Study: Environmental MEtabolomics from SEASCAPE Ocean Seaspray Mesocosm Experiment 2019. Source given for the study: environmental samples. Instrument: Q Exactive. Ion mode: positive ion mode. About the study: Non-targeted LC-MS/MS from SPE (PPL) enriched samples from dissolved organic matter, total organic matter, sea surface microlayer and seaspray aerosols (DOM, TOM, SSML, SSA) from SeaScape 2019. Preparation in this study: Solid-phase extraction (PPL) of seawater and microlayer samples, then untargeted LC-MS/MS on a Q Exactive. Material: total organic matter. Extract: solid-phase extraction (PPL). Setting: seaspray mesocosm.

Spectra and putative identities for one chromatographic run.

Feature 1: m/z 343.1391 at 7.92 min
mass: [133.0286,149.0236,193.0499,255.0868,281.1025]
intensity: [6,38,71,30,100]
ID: Ion C16H23O8+, likely [M+H]+ of C16H22O8; structure open. Class: Benzene and substituted derivatives.
Peak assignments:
133.0286: C8H5O2+
149.0236: C8H5O3+
193.0499: C10H9O4+
255.0868: C12H15O6+ (loss of C4H8O2)
281.1025: C14H17O6+ (loss of C2H6O2)
Candidates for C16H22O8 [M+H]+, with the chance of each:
bis[2-(2-hydroxyethoxy)ethyl] benzene-1,3-dicarboxylate, O=C(OCCOCCO)c1cccc(C(=O)OCCOCCO)c1 0.11
bis[2-(2-hydroxyethoxy)ethyl] benzene-1,4-dicarboxylate, O=C(OCCOCCO)c1ccc(C(=O)OCCOCCO)cc1 0.10
none of these 0.79

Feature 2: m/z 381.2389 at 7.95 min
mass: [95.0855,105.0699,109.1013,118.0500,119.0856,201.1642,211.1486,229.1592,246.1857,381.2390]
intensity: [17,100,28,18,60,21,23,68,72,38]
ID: Formula C20H32N2O5 ([M+H]+), rings plus double bonds: 6. No structure assigned.
Peak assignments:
95.0855: C7H11+
105.0699: C8H9+
109.1013: C8H13+
118.0500: C4H8NO3+
119.0856: C9H11+
201.1642: C15H21+
229.1592: C16H21O+
246.1857: C16H24NO+
381.2390: C20H33N2O5+ precursor

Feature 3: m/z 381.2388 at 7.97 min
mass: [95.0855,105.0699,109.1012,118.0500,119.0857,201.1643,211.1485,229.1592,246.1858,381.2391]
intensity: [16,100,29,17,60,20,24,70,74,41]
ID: Level 4: C20H32N2O5 | [M+H]+.
Peak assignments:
95.0855: C7H11+
105.0699: C8H9+
109.1012: C8H13+
118.0500: C4H8NO3+
119.0857: C9H11+
201.1643: C15H21+
229.1592: C16H21O+
246.1858: C16H24NO+
381.2391: C20H33N2O5+ precursor

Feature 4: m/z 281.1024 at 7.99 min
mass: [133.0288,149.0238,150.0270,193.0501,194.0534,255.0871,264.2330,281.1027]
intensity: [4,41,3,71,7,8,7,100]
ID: Tentative composition C14H17O6+.
Peak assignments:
133.0288: C8H5O2+
149.0238: C8H5O3+
193.0501: C10H9O4+ (loss of C4H8O2)
255.0871: C12H15O6+ (loss of C2H2)
281.1027: C14H17O6+ precursor

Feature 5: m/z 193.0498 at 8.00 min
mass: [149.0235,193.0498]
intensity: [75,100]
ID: The ion is C10H9O4+.
Peak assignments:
149.0235: C8H5O3+ (loss of C2H4O)
193.0498: C10H9O4+ precursor

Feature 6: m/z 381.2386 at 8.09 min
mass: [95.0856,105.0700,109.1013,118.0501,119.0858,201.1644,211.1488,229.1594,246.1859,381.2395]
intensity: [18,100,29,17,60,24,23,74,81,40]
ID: C20H33N2O5+ fits the precursor and fragments; [M+H]+ of C20H32N2O5. Structure not assigned.
Peak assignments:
95.0856: C7H11+
105.0700: C8H9+
109.1013: C8H13+
118.0501: C4H8NO3+
119.0858: C9H11+
201.1644: C15H21+
229.1594: C16H21O+
246.1859: C16H24NO+
381.2395: C20H33N2O5+ precursor

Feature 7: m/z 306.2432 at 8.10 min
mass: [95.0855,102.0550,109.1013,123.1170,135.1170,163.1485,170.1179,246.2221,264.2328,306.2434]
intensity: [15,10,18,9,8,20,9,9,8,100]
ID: The ion is C19H32NO2+.
Peak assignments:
95.0855: C7H11+
102.0550: C4H8NO2+
109.1013: C8H13+
123.1170: C9H15+
135.1170: C10H15+
163.1485: C12H19+
170.1179: C9H16NO2+
246.2221: C17H28N+ (loss of C2H4O2)
264.2328: C17H30NO+ (loss of C2H2O)
306.2434: C19H32NO2+ precursor

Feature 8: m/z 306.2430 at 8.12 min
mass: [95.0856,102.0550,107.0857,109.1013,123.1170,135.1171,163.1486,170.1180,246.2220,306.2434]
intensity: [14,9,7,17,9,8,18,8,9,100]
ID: The ion is C19H32NO2+.
Peak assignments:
95.0856: C7H11+
102.0550: C4H8NO2+
107.0857: C8H11+
109.1013: C8H13+
123.1170: C9H15+
135.1171: C10H15+
163.1486: C12H19+
170.1180: C9H16NO2+
246.2220: C17H28N+ (loss of C2H4O2)
306.2434: C19H32NO2+ precursor

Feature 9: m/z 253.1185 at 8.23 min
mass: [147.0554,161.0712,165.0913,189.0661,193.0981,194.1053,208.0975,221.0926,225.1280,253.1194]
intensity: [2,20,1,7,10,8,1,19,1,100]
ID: Ion C12H17N2O4+, likely [M+H]+ of C12H16N2O4; structure open.
Peak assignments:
147.0554: C8H7N2O+
161.0712: C9H9N2O+ (loss of C3H8O3)
165.0913: C10H13O2+ (loss of C2H4N2O2)
189.0661: C10H9N2O2+ (loss of C2H8O2)
193.0981: C10H13N2O2+ (loss of C2H4O2)
194.1053: C10H14N2O2+•
208.0975: C11H14NO3+ (loss of CH3NO)
221.0926: C11H13N2O3+ (loss of CH4O)
253.1194: C12H17N2O4+ precursor
Candidates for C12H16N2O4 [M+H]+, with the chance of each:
methyl 3-[5-(3-methoxy-3-oxopropyl)pyrazin-2-yl]propanoate, COC(=O)CCc1cnc(CCC(=O)OC)cn1 0.11
none of these 0.89

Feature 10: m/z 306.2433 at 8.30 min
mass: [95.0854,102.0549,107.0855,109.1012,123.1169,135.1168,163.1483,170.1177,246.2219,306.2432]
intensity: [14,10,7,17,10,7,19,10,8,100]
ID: The ion is C19H32NO2+.
Peak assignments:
95.0854: C7H11+
102.0549: C4H8NO2+
107.0855: C8H11+
109.1012: C8H13+
123.1169: C9H15+
135.1168: C10H15+
163.1483: C12H19+
170.1177: C9H16NO2+
246.2219: C17H28N+ (loss of C2H4O2)
306.2432: C19H32NO2+ precursor

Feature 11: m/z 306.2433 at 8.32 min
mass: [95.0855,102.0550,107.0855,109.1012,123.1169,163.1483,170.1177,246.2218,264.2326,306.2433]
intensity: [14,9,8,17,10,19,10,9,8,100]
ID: The ion is C19H32NO2+.
Peak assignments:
95.0855: C7H11+
102.0550: C4H8NO2+
107.0855: C8H11+
109.1012: C8H13+
123.1169: C9H15+
163.1483: C12H19+
170.1177: C9H16NO2+
246.2218: C17H28N+ (loss of C2H4O2)
264.2326: C17H30NO+ (loss of C2H2O)
306.2433: C19H32NO2+ precursor

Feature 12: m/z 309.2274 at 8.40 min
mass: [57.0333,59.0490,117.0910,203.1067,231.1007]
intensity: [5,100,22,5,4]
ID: Ion C15H33O6+, likely [M+H]+ of C15H32O6; structure open. Class: Organooxygen compounds.
Peak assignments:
57.0333: C3H5O+
59.0490: C3H7O+
117.0910: C6H13O2+
Candidates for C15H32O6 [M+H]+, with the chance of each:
PPG (5), CC(O)COC(C)COC(C)COC(C)COC(C)CO 0.24
none of these 0.76

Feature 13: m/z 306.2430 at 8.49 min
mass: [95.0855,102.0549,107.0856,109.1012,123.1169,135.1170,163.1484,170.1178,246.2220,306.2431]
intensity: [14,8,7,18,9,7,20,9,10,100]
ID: The ion is C19H32NO2+.
Peak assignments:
95.0855: C7H11+
102.0549: C4H8NO2+
107.0856: C8H11+
109.1012: C8H13+
123.1169: C9H15+
135.1170: C10H15+
163.1484: C12H19+
170.1178: C9H16NO2+
246.2220: C17H28N+ (loss of C2H4O2)
306.2431: C19H32NO2+ precursor

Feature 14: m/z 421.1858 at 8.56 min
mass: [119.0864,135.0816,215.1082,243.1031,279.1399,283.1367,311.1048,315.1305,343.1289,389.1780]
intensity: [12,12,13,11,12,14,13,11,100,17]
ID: No annotation.

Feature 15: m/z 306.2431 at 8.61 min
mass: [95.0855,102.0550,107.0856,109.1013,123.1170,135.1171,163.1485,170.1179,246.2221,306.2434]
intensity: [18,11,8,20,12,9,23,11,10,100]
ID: The ion is C19H32NO2+.
Peak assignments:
95.0855: C7H11+
102.0550: C4H8NO2+
107.0856: C8H11+
109.1013: C8H13+
123.1170: C9H15+
135.1171: C10H15+
163.1485: C12H19+
170.1179: C9H16NO2+
246.2221: C17H28N+ (loss of C2H4O2)
306.2434: C19H32NO2+ precursor

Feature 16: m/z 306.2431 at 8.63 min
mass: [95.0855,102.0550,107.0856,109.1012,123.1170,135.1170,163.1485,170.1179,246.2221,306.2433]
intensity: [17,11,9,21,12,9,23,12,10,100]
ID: The ion is C19H32NO2+.
Peak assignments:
95.0855: C7H11+
102.0550: C4H8NO2+
107.0856: C8H11+
109.1012: C8H13+
123.1170: C9H15+
135.1170: C10H15+
163.1485: C12H19+
170.1179: C9H16NO2+
246.2221: C17H28N+ (loss of C2H4O2)
306.2433: C19H32NO2+ precursor

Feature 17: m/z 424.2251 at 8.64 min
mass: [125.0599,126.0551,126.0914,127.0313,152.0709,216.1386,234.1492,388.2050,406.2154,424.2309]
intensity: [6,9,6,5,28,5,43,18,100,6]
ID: Ion C23H35ClNO4+, likely [M+H]+ of C23H34ClNO4; structure open.
Peak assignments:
125.0599: C7H9O2+
126.0551: C6H8NO2+
126.0914: C7H12NO+
127.0313: C7H8Cl+
152.0709: C8H10NO2+
216.1386: C14H18NO+
234.1492: C14H20NO2+
388.2050: C23H31ClNO2+ (loss of 2 H2O)
406.2154: C23H33ClNO3+ (loss of H2O)

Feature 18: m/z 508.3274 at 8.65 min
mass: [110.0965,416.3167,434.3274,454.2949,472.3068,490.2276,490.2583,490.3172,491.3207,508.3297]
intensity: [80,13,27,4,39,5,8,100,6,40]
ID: The ion is C28H46NO7+.
Peak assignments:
110.0965: C7H12N+
416.3167: C26H42NO3+ (loss of C2H4O4)
434.3274: C26H44NO4+ (loss of C2H2O3)
454.2949: C28H40NO4+ (loss of 3 H2O)
472.3068: C28H42NO5+ (loss of 2 H2O)
490.3172: C28H44NO6+ (loss of H2O)
508.3297: C28H46NO7+ precursor

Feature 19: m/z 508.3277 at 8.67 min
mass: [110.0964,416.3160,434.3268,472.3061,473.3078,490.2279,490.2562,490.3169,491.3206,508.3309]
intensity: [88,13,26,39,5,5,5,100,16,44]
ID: The ion is C28H46NO7+.
Peak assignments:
110.0964: C7H12N+
416.3160: C26H42NO3+ (loss of C2H4O4)
434.3268: C26H44NO4+ (loss of C2H2O3)
472.3061: C28H42NO5+ (loss of 2 H2O)
490.3169: C28H44NO6+ (loss of H2O)
508.3309: C28H46NO7+ precursor

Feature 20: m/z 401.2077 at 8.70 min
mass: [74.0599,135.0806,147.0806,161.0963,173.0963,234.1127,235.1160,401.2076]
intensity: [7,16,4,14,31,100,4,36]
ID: Ion C22H29N2O5+, likely [M+H]+ of C22H28N2O5; structure open.
Peak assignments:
74.0599: C3H8NO+
135.0806: C9H11O+
147.0806: C10H11O+
161.0963: C11H13O+
173.0963: C12H13O+
234.1127: C13H16NO3+
401.2076: C22H29N2O5+ precursor
Candidates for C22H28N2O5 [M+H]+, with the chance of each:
CC(Cc1ccc(OCC2CNC(=O)O2)cc1)NCC(O)COc1ccccc1 (in silico) 0.20
none of these 0.80

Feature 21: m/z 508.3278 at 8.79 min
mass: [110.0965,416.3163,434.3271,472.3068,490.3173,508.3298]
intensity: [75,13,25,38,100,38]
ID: The ion is C28H46NO7+.
Peak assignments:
110.0965: C7H12N+
416.3163: C26H42NO3+ (loss of C2H4O4)
434.3271: C26H44NO4+ (loss of C2H2O3)
472.3068: C28H42NO5+ (loss of 2 H2O)
490.3173: C28H44NO6+ (loss of H2O)
508.3298: C28H46NO7+ precursor

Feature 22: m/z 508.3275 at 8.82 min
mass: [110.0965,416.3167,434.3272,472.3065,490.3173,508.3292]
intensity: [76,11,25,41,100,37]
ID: The ion is C28H46NO7+.
Peak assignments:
110.0965: C7H12N+
416.3167: C26H42NO3+ (loss of C2H4O4)
434.3272: C26H44NO4+ (loss of C2H2O3)
472.3065: C28H42NO5+ (loss of 2 H2O)
490.3173: C28H44NO6+ (loss of H2O)
508.3292: C28H46NO7+ precursor

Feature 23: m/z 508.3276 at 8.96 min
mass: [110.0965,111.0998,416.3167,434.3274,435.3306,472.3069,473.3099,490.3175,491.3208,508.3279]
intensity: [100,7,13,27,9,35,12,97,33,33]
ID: The ion is C28H46NO7+.
Peak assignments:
110.0965: C7H12N+
416.3167: C26H42NO3+ (loss of C2H4O4)
434.3274: C26H44NO4+ (loss of C2H2O3)
472.3069: C28H42NO5+ (loss of 2 H2O)
490.3175: C28H44NO6+ (loss of H2O)
508.3279: C28H46NO7+ precursor

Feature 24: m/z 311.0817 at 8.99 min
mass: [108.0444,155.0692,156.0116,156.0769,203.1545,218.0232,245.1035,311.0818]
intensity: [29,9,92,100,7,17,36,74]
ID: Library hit: Sulfadimethoxine; C12H14N4O4S; [M+H]+; COc1cc(NS(=O)(=O)c2ccc(N)cc2)nc(OC)n1. A positional isomer or stereoisomer could give the same spectrum. (Benzenoids > Benzene and substituted derivatives).
Peak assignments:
108.0444: C6H6NO+
156.0116: C6H6NO2S+ (*S(=O)(=O)c1ccc(N)cc1)
156.0769: C6H10N3O2+ (*Nc1cc(OC)nc(OC)n1)
218.0232: C6H8N3O4S+ (*S(=O)(=O)Nc1cc(OC)nc(OC)n1)
245.1035: C12H13N4O2+ (loss of H2O2S)
311.0818: C12H15N4O4S+ precursor

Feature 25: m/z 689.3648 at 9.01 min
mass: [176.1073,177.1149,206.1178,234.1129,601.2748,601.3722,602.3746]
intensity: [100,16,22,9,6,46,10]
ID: No annotation.

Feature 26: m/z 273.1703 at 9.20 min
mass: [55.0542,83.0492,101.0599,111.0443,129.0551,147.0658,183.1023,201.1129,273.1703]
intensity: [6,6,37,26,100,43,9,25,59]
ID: The ion is C14H25O5+.
Peak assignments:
55.0542: C4H7+
83.0492: C5H7O+
101.0599: C5H9O2+
111.0443: C6H7O2+
129.0551: C6H9O3+
147.0658: C6H11O4+
183.1023: C10H15O3+ (loss of C4H10O2)
201.1129: C10H17O4+ (loss of C4H8O)
273.1703: C14H25O5+ precursor

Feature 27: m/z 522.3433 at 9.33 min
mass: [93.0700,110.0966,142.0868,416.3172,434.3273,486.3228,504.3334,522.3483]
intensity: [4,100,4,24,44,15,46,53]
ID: Unassigned.

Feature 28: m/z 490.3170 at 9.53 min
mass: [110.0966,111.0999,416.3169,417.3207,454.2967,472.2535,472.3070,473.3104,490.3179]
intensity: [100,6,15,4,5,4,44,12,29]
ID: The ion is C28H44NO6+.
Peak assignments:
110.0966: C7H12N+
416.3169: C26H42NO3+ (loss of C2H2O3)
454.2967: C28H40NO4+ (loss of 2 H2O)
472.3070: C28H42NO5+ (loss of H2O)
490.3179: C28H44NO6+ precursor

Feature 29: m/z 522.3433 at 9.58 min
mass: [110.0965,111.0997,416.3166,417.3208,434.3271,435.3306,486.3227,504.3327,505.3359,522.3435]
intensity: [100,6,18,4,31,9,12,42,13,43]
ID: Tentative composition C29H48NO7+.
Peak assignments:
110.0965: C7H12N+
416.3166: C26H42NO3+
434.3271: C26H44NO4+ (loss of C3H4O3)
486.3227: C29H44NO5+ (loss of 2 H2O)
504.3327: C29H46NO6+ (loss of H2O)
522.3435: C29H48NO7+ precursor

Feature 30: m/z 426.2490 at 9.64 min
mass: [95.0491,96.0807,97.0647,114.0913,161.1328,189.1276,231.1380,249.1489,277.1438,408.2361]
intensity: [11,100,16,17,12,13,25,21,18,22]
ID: The ion is C22H36NO7+.
Peak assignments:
95.0491: C6H7O+
96.0807: C6H10N+
97.0647: C6H9O+
114.0913: C6H12NO+
161.1328: C12H17+
189.1276: C13H17O+
231.1380: C15H19O2+
249.1489: C15H21O3+
277.1438: C16H21O4+

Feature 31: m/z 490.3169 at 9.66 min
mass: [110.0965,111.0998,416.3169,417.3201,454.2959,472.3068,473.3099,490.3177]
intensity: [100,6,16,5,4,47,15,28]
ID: Tentative composition C28H44NO6+.
Peak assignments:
110.0965: C7H12N+
416.3169: C26H42NO3+ (loss of C2H2O3)
454.2959: C28H40NO4+ (loss of 2 H2O)
472.3068: C28H42NO5+ (loss of H2O)
490.3177: C28H44NO6+ precursor

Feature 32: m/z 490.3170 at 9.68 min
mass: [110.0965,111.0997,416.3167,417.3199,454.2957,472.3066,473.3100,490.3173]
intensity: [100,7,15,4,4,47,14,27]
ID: Tentative composition C28H44NO6+.
Peak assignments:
110.0965: C7H12N+
416.3167: C26H42NO3+ (loss of C2H2O3)
454.2957: C28H40NO4+ (loss of 2 H2O)
472.3066: C28H42NO5+ (loss of H2O)
490.3173: C28H44NO6+ precursor

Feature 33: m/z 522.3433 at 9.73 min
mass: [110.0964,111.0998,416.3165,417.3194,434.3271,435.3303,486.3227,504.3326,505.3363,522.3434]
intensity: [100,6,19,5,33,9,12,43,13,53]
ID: Tentative composition C29H48NO7+.
Peak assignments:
110.0964: C7H12N+
416.3165: C26H42NO3+
434.3271: C26H44NO4+ (loss of C3H4O3)
486.3227: C29H44NO5+ (loss of 2 H2O)
504.3326: C29H46NO6+ (loss of H2O)
522.3434: C29H48NO7+ precursor

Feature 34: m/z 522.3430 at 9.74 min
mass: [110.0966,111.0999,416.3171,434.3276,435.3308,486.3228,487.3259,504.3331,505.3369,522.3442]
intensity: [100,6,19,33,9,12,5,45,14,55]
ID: Tentative composition C29H48NO7+.
Peak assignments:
110.0966: C7H12N+
416.3171: C26H42NO3+
434.3276: C26H44NO4+ (loss of C3H4O3)
486.3228: C29H44NO5+ (loss of 2 H2O)
504.3331: C29H46NO6+ (loss of H2O)
522.3442: C29H48NO7+ precursor

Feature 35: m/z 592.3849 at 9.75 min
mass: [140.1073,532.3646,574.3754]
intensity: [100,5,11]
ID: The ion is C33H54NO8+.
Peak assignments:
140.1073: C8H14NO+
532.3646: C31H50NO6+ (loss of C2H4O2)
574.3754: C33H52NO7+ (loss of H2O)

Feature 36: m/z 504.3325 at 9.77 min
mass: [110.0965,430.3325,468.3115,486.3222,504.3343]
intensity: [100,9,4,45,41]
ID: The ion is C29H46NO6+.
Peak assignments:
110.0965: C7H12N+
430.3325: C27H44NO3+ (loss of C2H2O3)
468.3115: C29H42NO4+ (loss of 2 H2O)
486.3222: C29H44NO5+ (loss of H2O)
504.3343: C29H46NO6+ precursor

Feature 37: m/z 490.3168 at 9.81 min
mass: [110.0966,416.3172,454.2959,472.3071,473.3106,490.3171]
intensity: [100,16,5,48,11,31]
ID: The ion is C28H44NO6+.
Peak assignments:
110.0966: C7H12N+
416.3172: C26H42NO3+ (loss of C2H2O3)
454.2959: C28H40NO4+ (loss of 2 H2O)
472.3071: C28H42NO5+ (loss of H2O)
490.3171: C28H44NO6+ precursor

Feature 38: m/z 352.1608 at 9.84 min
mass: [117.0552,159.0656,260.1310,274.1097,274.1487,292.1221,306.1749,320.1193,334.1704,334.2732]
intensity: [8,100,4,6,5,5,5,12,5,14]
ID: Ion C14H26NO9+, likely [M+NH4]+ of C14H22O9; structure open.
Peak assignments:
117.0552: C5H9O3+
159.0656: C7H11O4+
Candidates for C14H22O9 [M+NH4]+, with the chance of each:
[2-acetyloxy-3-(2,3-diacetyloxypropoxy)propyl] acetate, CC(=O)OCC(COCC(COC(C)=O)OC(C)=O)OC(C)=O 0.18
CC(=O)OCC(COC(C)=O)OC(COC(C)=O)COC(C)=O 0.10
CC(=O)OCC(COC(C)=O)OCC(COC(C)=O)OC(C)=O 0.03
none of these 0.69
